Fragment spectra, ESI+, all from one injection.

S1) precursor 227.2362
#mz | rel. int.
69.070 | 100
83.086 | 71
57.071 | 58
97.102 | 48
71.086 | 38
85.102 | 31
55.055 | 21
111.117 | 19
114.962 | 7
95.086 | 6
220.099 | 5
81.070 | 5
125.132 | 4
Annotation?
Composition C15H31O+; not identified further. Estimated probability 0.99. Retention time: 28.3 min.
Annotated peaks: 125.132 C9H17+ | 111.117 C8H15+ | 97.102 C7H13+ | 95.086 C7H11+ | 85.102 C6H13+ | 83.086 C6H11+ | 81.070 C6H9+ | 71.086 C5H11+ | 69.070 C5H9+ | 57.071 C4H9+ | 55.055 C4H7+

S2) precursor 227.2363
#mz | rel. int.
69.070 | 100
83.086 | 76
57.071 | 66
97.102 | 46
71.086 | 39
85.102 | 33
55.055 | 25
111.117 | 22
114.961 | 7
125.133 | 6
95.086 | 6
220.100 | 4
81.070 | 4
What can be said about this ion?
Composition C15H31O+; not identified further. Estimated probability 0.99. Retention time: 28.3 min.
Annotated peaks: 125.133 C9H17+ | 111.117 C8H15+ | 97.102 C7H13+ | 95.086 C7H11+ | 85.102 C6H13+ | 83.086 C6H11+ | 81.070 C6H9+ | 71.086 C5H11+ | 69.070 C5H9+ | 57.071 C4H9+ | 55.055 C4H7+

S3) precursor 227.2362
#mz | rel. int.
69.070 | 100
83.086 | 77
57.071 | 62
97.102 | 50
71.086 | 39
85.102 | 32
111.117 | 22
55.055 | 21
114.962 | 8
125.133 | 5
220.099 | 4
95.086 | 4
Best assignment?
Composition C15H31O+; not identified further. Estimated probability 0.99. Retention time: 28.3 min.
Annotated peaks: 125.133 C9H17+ | 111.117 C8H15+ | 97.102 C7H13+ | 95.086 C7H11+ | 85.102 C6H13+ | 83.086 C6H11+ | 71.086 C5H11+ | 69.070 C5H9+ | 57.071 C4H9+ | 55.055 C4H7+

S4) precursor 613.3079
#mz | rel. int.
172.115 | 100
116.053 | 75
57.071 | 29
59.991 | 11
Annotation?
Unassigned. Retention time: 28.3 min.

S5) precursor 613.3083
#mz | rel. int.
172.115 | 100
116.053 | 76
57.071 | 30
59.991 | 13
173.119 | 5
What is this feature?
Not annotated. Retention time: 28.4 min.

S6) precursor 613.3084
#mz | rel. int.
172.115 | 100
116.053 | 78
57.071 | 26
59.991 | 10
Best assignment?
Not annotated. Retention time: 28.4 min.

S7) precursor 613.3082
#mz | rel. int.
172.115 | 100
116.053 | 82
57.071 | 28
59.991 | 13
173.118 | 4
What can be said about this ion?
No annotation. Retention time: 28.4 min.

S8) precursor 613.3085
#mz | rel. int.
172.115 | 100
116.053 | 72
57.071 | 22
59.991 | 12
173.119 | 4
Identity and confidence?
Unassigned. Retention time: 28.4 min.

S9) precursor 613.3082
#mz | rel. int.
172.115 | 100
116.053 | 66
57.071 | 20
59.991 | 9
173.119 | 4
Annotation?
Unknown. Retention time: 28.4 min.

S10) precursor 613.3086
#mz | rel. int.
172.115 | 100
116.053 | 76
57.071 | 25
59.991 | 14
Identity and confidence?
No confident match or formula. Retention time: 28.5 min.

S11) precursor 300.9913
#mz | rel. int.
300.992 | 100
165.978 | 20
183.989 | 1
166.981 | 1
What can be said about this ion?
Ion C14H9N2S3+, likely [M+H]+ of C14H8N2S3; structure open. Estimated probability 0.98. Retention time: 28.5 min.
Annotated peaks: 300.992 C14H9N2S3+ precursor | 165.978 C7H4NS2+
Ranked candidates for C14H8N2S3 [M+H]+: 2-(1,3-benzothiazol-2-ylsulfanyl)-1,3-benzothiazole, c1ccc2sc(Sc3nc4ccccc4s3)nc2c1: 0.19 | 1-isothiocyanato-4-(4-isothiocyanatophenyl)sulfanylbenzene, S=C=Nc1ccc(Sc2ccc(N=C=S)cc2)cc1: 0.06 | other: 0.75

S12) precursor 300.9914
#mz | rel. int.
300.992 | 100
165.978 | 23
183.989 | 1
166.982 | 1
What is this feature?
Ion C14H9N2S3+, likely [M+H]+ of C14H8N2S3; structure open. Estimated probability 0.98. Retention time: 28.5 min.
Annotated peaks: 300.992 C14H9N2S3+ precursor | 165.978 C7H4NS2+
Ranked candidates for C14H8N2S3 [M+H]+: 2-(1,3-benzothiazol-2-ylsulfanyl)-1,3-benzothiazole, c1ccc2sc(Sc3nc4ccccc4s3)nc2c1: 0.19 | 1-isothiocyanato-4-(4-isothiocyanatophenyl)sulfanylbenzene, S=C=Nc1ccc(Sc2ccc(N=C=S)cc2)cc1: 0.06 | other: 0.75

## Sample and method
Source given for the study: environmental samples
Study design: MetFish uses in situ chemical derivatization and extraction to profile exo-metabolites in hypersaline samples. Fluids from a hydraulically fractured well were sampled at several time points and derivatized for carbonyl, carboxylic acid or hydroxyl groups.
This injection: method: carboxylic derivatization
Data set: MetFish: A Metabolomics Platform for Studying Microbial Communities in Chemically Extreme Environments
